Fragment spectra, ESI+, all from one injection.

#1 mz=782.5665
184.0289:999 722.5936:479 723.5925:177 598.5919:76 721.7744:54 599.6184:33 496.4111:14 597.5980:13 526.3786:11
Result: Composition C44H81NO8P+; not identified further. Likely class: Glycerophospholipids. (p = 0.94). RT 3199 s.
Peak formulas, by exact mass: 184.0289 = C8H9O3P+• | 598.5919 = C41H76NO+

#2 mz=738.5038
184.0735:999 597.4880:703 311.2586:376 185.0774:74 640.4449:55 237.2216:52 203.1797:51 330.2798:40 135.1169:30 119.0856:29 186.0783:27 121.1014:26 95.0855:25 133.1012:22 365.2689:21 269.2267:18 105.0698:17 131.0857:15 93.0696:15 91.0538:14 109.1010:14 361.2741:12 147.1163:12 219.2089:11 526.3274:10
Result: Composition C41H73NO8P+; not identified further. Likely class: Glycerophospholipids. (p = 0.99). RT 3012 s.
Peak formulas, by exact mass: 184.0735 = C5H15NO4P+ | 203.1797 = C15H23+ | 237.2216 = C16H29O+ | 311.2586 = C19H35O3+ | 597.4880 = C39H65O4+

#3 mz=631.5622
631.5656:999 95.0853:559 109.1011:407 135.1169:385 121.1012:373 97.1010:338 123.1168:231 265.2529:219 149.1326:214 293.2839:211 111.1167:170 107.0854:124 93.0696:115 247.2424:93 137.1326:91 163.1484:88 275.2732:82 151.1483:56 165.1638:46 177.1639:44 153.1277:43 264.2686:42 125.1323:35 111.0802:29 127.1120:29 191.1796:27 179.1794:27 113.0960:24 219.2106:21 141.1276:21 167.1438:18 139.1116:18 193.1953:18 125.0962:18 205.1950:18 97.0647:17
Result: Composition C41H75O4+; not identified further. Likely class: Glycerolipids. (p = 0.99). RT 3556 s.
Peak formulas, by exact mass: 93.0696 = C7H9+ | 95.0853 = C7H11+ | 97.1010 = C7H13+ | 107.0854 = C8H11+ | 109.1011 = C8H13+ | 111.0802 = C7H11O+ | 111.1167 = C8H15+ | 113.0960 = C7H13O+ | 121.1012 = C9H13+ | 123.1168 = C9H15+ | 125.1323 = C9H17+ | 127.1120 = C8H15O+ | 135.1169 = C10H15+ | 137.1326 = C10H17+ | 149.1326 = C11H17+ | 151.1483 = C11H19+ | 153.1277 = C10H17O+ | 163.1484 = C12H19+ | 165.1638 = C12H21+ | 177.1639 = C13H21+ | 179.1794 = C13H23+ | 191.1796 = C14H23+ | 247.2424 = C18H31+ | 265.2529 = C18H33O+ | 275.2732 = C20H35+ | 293.2839 = C20H37O+ | 631.5656 = precursor

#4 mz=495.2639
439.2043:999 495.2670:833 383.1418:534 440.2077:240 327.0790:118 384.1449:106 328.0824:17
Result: Composition C30H40O4P+; not identified further. Likely class: Organic phosphoric acids and derivatives. (p = 1.00). RT 3535 s.
Peak formulas, by exact mass: 327.0790 = C18H16O4P+ | 383.1418 = C22H24O4P+ | 439.2043 = C26H32O4P+ loss of C4H8 | 495.2670 = precursor

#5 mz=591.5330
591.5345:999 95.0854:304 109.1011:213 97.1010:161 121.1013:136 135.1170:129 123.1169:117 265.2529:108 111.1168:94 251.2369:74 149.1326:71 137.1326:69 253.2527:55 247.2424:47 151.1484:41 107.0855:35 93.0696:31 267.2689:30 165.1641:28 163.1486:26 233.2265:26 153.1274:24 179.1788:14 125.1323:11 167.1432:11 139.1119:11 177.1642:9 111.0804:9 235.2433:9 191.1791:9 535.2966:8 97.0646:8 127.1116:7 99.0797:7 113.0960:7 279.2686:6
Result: Likely formula C38H72O5 ([M+H-H2O]+, ion C38H71O4+). Likely class: Glycerolipids. (p = 0.95). RT 3072 s.
Peak formulas, by exact mass: 93.0696 = C7H9+ | 95.0854 = C7H11+ | 97.1010 = C7H13+ | 107.0855 = C8H11+ | 109.1011 = C8H13+ | 111.1168 = C8H15+ | 121.1013 = C9H13+ | 123.1169 = C9H15+ | 135.1170 = C10H15+ | 137.1326 = C10H17+ | 149.1326 = C11H17+ | 151.1484 = C11H19+ | 153.1274 = C10H17O+ | 163.1486 = C12H19+ | 165.1641 = C12H21+ | 179.1788 = C13H23+ | 233.2265 = C17H29+ | 247.2424 = C18H31+ | 251.2369 = C17H31O+ | 253.2527 = C17H33O+ | 265.2529 = C18H33O+ | 267.2689 = C18H35O+ | 591.5345 = precursor

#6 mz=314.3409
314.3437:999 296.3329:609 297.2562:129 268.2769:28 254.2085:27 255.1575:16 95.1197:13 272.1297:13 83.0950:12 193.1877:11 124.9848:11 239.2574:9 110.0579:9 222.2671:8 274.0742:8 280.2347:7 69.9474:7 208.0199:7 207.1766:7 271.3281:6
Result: Composition C20H44NO+; not identified further. (p = 0.94). RT 2672 s.
Peak formulas, by exact mass: 296.3329 = C20H42N+ loss of H2O | 314.3437 = precursor
Possible structures for C20H43NO [M+H]+ (probability): Paecilaminol, CCC(C)CC(C)CCCCCCCCCCC(O)C(C)N (0.13) | not listed (0.87)

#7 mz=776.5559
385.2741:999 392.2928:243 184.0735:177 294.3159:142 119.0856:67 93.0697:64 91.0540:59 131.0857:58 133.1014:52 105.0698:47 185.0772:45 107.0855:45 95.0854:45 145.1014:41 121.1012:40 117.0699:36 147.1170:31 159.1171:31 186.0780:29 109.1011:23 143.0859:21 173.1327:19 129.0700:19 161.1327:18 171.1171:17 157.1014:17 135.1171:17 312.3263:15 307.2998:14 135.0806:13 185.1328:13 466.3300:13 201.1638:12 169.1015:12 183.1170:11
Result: Composition C45H79NO7P+; not identified further. Likely class: Glycerophospholipids. (p = 1.00). RT 3478 s.
Peak formulas, by exact mass: 91.0540 = C7H7+ | 93.0697 = C7H9+ | 95.0854 = C7H11+ | 105.0698 = C8H9+ | 107.0855 = C8H11+ | 119.0856 = C9H11+ | 121.1012 = C9H13+ | 131.0857 = C10H11+ | 133.1014 = C10H13+ | 145.1014 = C11H13+ | 184.0735 = C5H15NO4P+ | 294.3159 = C20H40N+ | 385.2741 = C25H37O3+ | 392.2928 = C20H43NO4P+

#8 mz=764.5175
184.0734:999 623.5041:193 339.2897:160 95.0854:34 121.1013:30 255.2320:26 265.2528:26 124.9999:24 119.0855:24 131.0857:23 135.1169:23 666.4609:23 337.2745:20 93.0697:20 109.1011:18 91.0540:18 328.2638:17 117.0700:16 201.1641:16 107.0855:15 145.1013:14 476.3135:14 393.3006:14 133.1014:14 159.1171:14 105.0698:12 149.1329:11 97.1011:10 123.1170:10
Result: Composition C43H75NO8P+; not identified further. Likely class: Glycerophospholipids. (p = 0.98). RT 3121 s.
Peak formulas, by exact mass: 184.0734 = C5H15NO4P+ | 339.2897 = C21H39O3+ | 623.5041 = C41H67O4+

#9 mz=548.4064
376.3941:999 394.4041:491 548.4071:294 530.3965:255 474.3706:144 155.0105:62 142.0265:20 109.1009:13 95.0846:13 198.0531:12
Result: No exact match. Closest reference: LPE O-18:2 ([M+H]+ 464.3136), shifted by +84.0939 (+C6H12). So [M+H]+ of C29H58NO6P. Likely change: C6H12 more (longer chain). The scaffold is a hypothesis. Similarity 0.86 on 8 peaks. RT 2527 s.
Peak formulas, by exact mass: 95.0846 = C7H11+ | 109.1009 = C8H13+ | 142.0265 = C2H9NO4P+ | 155.0105 = C3H8O5P+ | 376.3941 = C26H50N+ | 394.4041 = C26H52NO+ | 474.3706 = C26H53NO4P+ loss of C3H6O2 | 548.4071 = precursor

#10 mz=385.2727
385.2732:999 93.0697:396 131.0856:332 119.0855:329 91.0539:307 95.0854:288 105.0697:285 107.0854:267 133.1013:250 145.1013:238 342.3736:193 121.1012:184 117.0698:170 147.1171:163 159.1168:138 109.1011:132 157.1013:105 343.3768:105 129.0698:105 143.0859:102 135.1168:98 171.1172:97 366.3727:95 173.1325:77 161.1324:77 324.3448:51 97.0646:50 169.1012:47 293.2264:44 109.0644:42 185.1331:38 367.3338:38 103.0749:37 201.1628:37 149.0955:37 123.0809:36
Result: Composition C25H37O3+; not identified further. (p = 1.00). RT 2528 s.
Peak formulas, by exact mass: 91.0539 = C7H7+ | 93.0697 = C7H9+ | 95.0854 = C7H11+ | 97.0646 = C6H9O+ | 103.0749 = C5H11O2+ | 105.0697 = C8H9+ | 107.0854 = C8H11+ | 109.0644 = C7H9O+ | 109.1011 = C8H13+ | 117.0698 = C9H9+ | 119.0855 = C9H11+ | 121.1012 = C9H13+ | 123.0809 = C8H11O+ | 129.0698 = C10H9+ | 131.0856 = C10H11+ | 133.1013 = C10H13+ | 135.1168 = C10H15+ | 143.0859 = C11H11+ | 145.1013 = C11H13+ | 147.1171 = C11H15+ | 149.0955 = C10H13O+ | 157.1013 = C12H13+ | 159.1168 = C12H15+ | 161.1324 = C12H17+ | 169.1012 = C13H13+ | 171.1172 = C13H15+ | 173.1325 = C13H17+ | 185.1331 = C14H17+ | 293.2264 = C22H29+ loss of C3H8O3 | 385.2732 = precursor

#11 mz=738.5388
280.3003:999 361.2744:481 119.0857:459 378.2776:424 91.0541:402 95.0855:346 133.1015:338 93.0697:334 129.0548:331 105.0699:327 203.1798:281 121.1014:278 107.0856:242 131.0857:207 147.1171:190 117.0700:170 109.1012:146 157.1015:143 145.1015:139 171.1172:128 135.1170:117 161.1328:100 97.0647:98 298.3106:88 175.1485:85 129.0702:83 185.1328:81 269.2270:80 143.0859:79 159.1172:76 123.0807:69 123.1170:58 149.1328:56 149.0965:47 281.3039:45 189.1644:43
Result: Composition C42H77NO7P+; not identified further. Likely class: Glycerophospholipids. (p = 1.00). RT 3384 s.
Peak formulas, by exact mass: 91.0541 = C7H7+ | 93.0697 = C7H9+ | 95.0855 = C7H11+ | 97.0647 = C6H9O+ | 105.0699 = C8H9+ | 107.0856 = C8H11+ | 109.1012 = C8H13+ | 117.0700 = C9H9+ | 119.0857 = C9H11+ | 121.1014 = C9H13+ | 123.0807 = C8H11O+ | 123.1170 = C9H15+ | 129.0548 = C6H9O3+ | 129.0702 = C10H9+ | 131.0857 = C10H11+ | 133.1015 = C10H13+ | 135.1170 = C10H15+ | 143.0859 = C11H11+ | 145.1015 = C11H13+ | 147.1171 = C11H15+ | 149.0965 = C10H13O+ | 149.1328 = C11H17+ | 157.1015 = C12H13+ | 159.1172 = C12H15+ | 161.1328 = C12H17+ | 171.1172 = C13H15+ | 175.1485 = C13H19+ | 185.1328 = C14H17+ | 189.1644 = C14H21+ | 203.1798 = C15H23+ | 269.2270 = C20H29+ | 280.3003 = C19H38N+ | 298.3106 = C19H40NO+ | 361.2744 = C23H37O3+ | 378.2776 = C19H41NO4P+

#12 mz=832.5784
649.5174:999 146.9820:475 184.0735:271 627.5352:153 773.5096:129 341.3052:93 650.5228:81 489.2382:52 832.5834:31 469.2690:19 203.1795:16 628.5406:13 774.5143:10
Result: Likely formula C46H84NO8P ([M+Na]+, ion C46H84NNaO8P+). Likely class: Glycerophospholipids. (p = 0.95). RT 3384 s.
Peak formulas, by exact mass: 146.9820 = C2H5NaO4P+ | 341.3052 = C21H41O3+ | 489.2382 = C25H39NaO6P+ | 773.5096 = C43H75NaO8P+ loss of C3H9N | 832.5834 = precursor

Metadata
Sample origin: Homo sapiens
Instrument: LTQ Orbitrap Velos
Run details: method: lipidomics, positive mode; treatment: mock infection; material: Calu-3 2B4 cells; time: 0 hours
Project: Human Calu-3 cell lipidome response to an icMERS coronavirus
